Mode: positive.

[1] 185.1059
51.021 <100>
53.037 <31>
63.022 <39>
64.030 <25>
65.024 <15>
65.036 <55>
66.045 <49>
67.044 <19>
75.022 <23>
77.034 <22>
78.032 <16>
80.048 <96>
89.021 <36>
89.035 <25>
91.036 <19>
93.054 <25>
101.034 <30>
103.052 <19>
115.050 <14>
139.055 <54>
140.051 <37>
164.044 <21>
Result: Likely formula C12H12N2 ([M+H]+, ion C12H13N2+). Estimated probability 0.96. tR 114 s.
Annotated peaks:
140.051 C10H6N+ (C2H7N lost)
139.055 C11H7+ (CH6N2 lost)
80.048 C5H6N+ (C7H7N lost)
63.022 C5H3+ (C7H10N2 lost)
53.037 C4H5+ (C8H8N2 lost)
51.021 C4H3+ (C8H10N2 lost)

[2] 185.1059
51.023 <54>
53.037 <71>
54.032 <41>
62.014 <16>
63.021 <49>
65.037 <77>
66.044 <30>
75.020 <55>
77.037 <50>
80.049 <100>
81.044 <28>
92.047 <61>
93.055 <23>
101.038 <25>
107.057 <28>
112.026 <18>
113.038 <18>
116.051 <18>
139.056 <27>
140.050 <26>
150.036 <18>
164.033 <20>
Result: Likely formula C12H12N2 ([M+H]+, ion C12H13N2+). Estimated probability 0.94. tR 114 s.
Candidates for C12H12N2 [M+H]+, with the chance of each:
N-Phenyl-1,4-benzenediamine, Nc1ccc(Nc2ccccc2)cc1 (0.08)
2-N-phenylbenzene-1,2-diamine, Nc1ccccc1Nc1ccccc1 (0.08)
not listed (0.84)
Annotated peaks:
140.050 C10H6N+ (C2H7N lost)
116.051 C8H6N+ (C4H7N lost)
113.038 C9H5+ (C3H8N2 lost)
101.038 C8H5+ (C4H8N2 lost)
81.044 C4H5N2+ (C8H8 lost)
80.049 C5H6N+ (C7H7N lost)
77.037 C6H5+ (C6H8N2 lost)
54.032 C3H4N+ (C9H9N lost)
53.037 C4H5+ (C8H8N2 lost)
51.023 C4H3+ (C8H10N2 lost)

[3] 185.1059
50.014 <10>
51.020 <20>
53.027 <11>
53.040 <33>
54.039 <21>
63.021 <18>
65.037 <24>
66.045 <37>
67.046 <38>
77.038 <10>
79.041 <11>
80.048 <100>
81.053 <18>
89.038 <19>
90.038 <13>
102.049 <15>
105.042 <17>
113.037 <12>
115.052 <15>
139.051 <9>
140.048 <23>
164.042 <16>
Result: Likely formula C12H12N2 ([M+H]+, ion C12H13N2+). Estimated probability 0.96. tR 115 s.
Annotated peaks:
140.048 C10H6N+ (C2H7N lost)
113.037 C9H5+ (C3H8N2 lost)
89.038 C7H5+ (C5H8N2 lost)
80.048 C5H6N+ (C7H7N lost)
77.038 C6H5+ (C6H8N2 lost)
65.037 C5H5+ (C7H8N2 lost)
63.021 C5H3+ (C7H10N2 lost)
53.040 C4H5+ (C8H8N2 lost)

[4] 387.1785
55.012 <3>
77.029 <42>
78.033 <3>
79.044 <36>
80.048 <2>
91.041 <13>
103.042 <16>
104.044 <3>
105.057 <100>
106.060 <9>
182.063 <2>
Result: Not annotated. tR 116 s.

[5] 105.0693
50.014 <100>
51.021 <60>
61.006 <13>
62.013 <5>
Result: The ion is C8H9+. May be an in-source fragment. Estimated probability 1.00. tR 117 s.
Annotated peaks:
51.021 C4H3+ (C4H6 lost)

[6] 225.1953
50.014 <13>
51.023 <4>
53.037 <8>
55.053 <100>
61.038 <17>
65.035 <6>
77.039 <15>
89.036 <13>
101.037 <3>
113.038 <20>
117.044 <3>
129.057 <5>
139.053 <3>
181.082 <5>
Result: Likely formula C13H24N2O ([M+H]+, ion C13H25N2O+). Estimated probability 0.91. tR 122 s.
Candidates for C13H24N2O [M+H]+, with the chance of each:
Dicyclohexylurea, O=C(NC1CCCCC1)NC1CCCCC1 (0.14)
not listed (0.86)
Annotated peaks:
77.039 C6H5+ (C7H20N2O lost)
55.053 C4H7+ (C9H18N2O lost)
53.037 C4H5+ (C9H20N2O lost)

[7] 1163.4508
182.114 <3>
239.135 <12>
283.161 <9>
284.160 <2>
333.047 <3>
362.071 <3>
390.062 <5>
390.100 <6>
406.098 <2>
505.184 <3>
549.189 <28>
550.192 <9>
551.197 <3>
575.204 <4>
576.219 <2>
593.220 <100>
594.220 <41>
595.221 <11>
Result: Not annotated. tR 136 s.

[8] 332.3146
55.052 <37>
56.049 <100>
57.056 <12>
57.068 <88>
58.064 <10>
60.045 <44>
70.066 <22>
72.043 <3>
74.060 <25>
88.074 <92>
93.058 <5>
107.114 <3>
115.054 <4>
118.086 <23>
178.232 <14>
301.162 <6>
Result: The ion is C19H42NO3+. Class: Organonitrogen compounds. Estimated probability 0.96. tR 144 s.
Candidates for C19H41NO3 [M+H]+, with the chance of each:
CCCCCCCCCCCCCCC[N+]([O-])(CCO)CCO (in silico) (0.13)
2-[3-dodecoxypropyl(2-hydroxyethyl)amino]ethanol, CCCCCCCCCCCCOCCCN(CCO)CCO (0.04)
CCCCCCCCCCCCCCOCN(CCO)CCO (in silico) (0.03)
not listed (0.80)
Annotated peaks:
118.086 C5H12NO2+
88.074 C4H10NO+
74.060 C3H8NO+
70.066 C4H8N+
60.045 C2H6NO+
58.064 C3H8N+
57.068 C4H9+
56.049 C3H6N+

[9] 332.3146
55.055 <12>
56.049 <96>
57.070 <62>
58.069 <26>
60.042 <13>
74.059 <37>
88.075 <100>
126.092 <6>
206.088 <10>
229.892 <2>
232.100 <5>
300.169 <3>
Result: The ion is C19H42NO3+. Class: Organonitrogen compounds. Estimated probability 0.96. tR 144 s.
Candidates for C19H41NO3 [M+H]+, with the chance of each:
CCCCCCCCCCCCCCC[N+]([O-])(CCO)CCO (in silico) (0.13)
2-[3-dodecoxypropyl(2-hydroxyethyl)amino]ethanol, CCCCCCCCCCCCOCCCN(CCO)CCO (0.04)
CCCCCCCCCCCCCCOCN(CCO)CCO (in silico) (0.03)
not listed (0.80)
Annotated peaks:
126.092 C7H12NO+
88.075 C4H10NO+
74.059 C3H8NO+
57.070 C4H9+
56.049 C3H6N+
55.055 C4H7+

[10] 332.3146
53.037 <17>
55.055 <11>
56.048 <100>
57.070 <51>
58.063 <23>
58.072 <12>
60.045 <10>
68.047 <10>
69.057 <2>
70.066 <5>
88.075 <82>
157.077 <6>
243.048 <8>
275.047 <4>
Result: The ion is C19H42NO3+. Class: Organonitrogen compounds. Estimated probability 0.96. tR 145 s.
Candidates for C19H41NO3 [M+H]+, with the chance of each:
CCCCCCCCCCCCCCC[N+]([O-])(CCO)CCO (in silico) (0.13)
2-[3-dodecoxypropyl(2-hydroxyethyl)amino]ethanol, CCCCCCCCCCCCOCCCN(CCO)CCO (0.04)
CCCCCCCCCCCCCCOCN(CCO)CCO (in silico) (0.03)
not listed (0.80)
Annotated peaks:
88.075 C4H10NO+
70.066 C4H8N+
60.045 C2H6NO+
57.070 C4H9+
56.048 C3H6N+
55.055 C4H7+
53.037 C4H5+

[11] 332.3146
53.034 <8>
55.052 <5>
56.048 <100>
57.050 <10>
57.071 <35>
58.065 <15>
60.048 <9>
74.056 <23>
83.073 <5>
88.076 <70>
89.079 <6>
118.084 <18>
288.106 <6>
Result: The ion is C19H42NO3+. Class: Organonitrogen compounds. Estimated probability 0.96. tR 145 s.
Candidates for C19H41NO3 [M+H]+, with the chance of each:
CCCCCCCCCCCCCCC[N+]([O-])(CCO)CCO (in silico) (0.13)
2-[3-dodecoxypropyl(2-hydroxyethyl)amino]ethanol, CCCCCCCCCCCCOCCCN(CCO)CCO (0.04)
CCCCCCCCCCCCCCOCN(CCO)CCO (in silico) (0.03)
not listed (0.80)
Annotated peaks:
88.076 C4H10NO+
58.065 C3H8N+
57.071 C4H9+
56.048 C3H6N+

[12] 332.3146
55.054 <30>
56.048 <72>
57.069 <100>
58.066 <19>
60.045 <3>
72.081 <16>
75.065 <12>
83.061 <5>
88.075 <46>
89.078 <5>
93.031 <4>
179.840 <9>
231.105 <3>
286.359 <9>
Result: The ion is C19H42NO3+. Class: Organonitrogen compounds. Estimated probability 0.96. tR 146 s.
Candidates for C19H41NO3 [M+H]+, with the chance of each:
CCCCCCCCCCCCCCC[N+]([O-])(CCO)CCO (in silico) (0.13)
2-[3-dodecoxypropyl(2-hydroxyethyl)amino]ethanol, CCCCCCCCCCCCOCCCN(CCO)CCO (0.04)
CCCCCCCCCCCCCCOCN(CCO)CCO (in silico) (0.03)
not listed (0.80)
Annotated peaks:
88.075 C4H10NO+
72.081 C4H10N+
58.066 C3H8N+
57.069 C4H9+
56.048 C3H6N+
55.054 C4H7+

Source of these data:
Source: Antarctic bacteria
Acquired on: Agilent QTOF
Sample: medium: YES
Project: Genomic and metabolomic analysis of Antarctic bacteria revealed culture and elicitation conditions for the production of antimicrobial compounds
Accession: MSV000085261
